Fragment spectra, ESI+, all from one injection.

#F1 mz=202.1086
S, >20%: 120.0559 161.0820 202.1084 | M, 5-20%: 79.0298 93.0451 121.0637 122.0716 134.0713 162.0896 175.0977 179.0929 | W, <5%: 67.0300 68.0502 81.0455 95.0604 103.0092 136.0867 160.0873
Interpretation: Composition C10H12N5+; not identified further. Observed at 7.6 min.
Peak assignments: 202.1084 = C10H12N5+ precursor; 175.0977 = C9H11N4+ (loss of HCN); 161.0820 = C8H9N4+ (loss of C2H3N); 136.0867 = C7H10N3+ (loss of C3H2N2); 134.0713 = C7H8N3+ (loss of C3H4N2); 122.0716 = C6H8N3+ (loss of C4H4N2); 120.0559 = C6H6N3+ (loss of C4H6N2); 93.0451 = C5H5N2+; 79.0298 = C4H3N2+; 68.0502 = C4H6N+

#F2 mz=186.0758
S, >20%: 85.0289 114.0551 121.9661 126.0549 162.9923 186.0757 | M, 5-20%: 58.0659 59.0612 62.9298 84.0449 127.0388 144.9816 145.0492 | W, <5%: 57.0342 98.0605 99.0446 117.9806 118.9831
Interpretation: Composition C8H12NO4+; not identified further. Another ion of the same compound would help confirm this. Observed at 7.6 min.
Peak assignments: 186.0757 = C8H12NO4+ precursor; 145.0492 = C6H9O4+ (loss of C2H3N); 127.0388 = C6H7O3+ (loss of C2H5NO); 126.0549 = C6H8NO2+ (loss of C2H4O2); 114.0551 = C5H8NO2+ (loss of C3H4O2); 99.0446 = C5H7O2+ (loss of C3H5NO2); 98.0605 = C5H8NO+ (loss of C3H4O3); 85.0289 = C4H5O2+; 84.0449 = C4H6NO+; 58.0659 = C3H8N+

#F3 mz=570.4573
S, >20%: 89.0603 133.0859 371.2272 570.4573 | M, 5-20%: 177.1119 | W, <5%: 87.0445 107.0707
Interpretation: C29H64NO9+; most likely C29H60O9 as [M+NH4]+. No structure assigned. Class: Organooxygen compounds. Observed at 7.6 min.
Chance of each structure for C29H60O9 [M+NH4]+: 26% CCCCCCCCCCCC(C)OCCOCCOCCOCCOCCOCCOCCOCCO; 14% CCCCCCCCCCCCCOCCOCCOCCOCCOCCOCCOCCOCCO; 4% CCCCCCCCCCC(CC)OCCOCCOCCOCCOCCOCCOCCOCCO (in silico); 3% CCCCCCC(CCCCCC)OCCOCCOCCOCCOCCOCCOCCOCCO (in silico); 53% other
Peak assignments: 570.4573 = C29H64NO9+ precursor; 371.2272 = C16H35O9+; 177.1119 = C8H17O4+; 133.0859 = C6H13O3+; 89.0603 = C4H9O2+; 87.0445 = C4H7O2+

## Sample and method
Source: Solanum tuberosum
MS platform: Orbitrap
Extract: methanol with 1% acetic acid
Material: tuber skin (periderm)
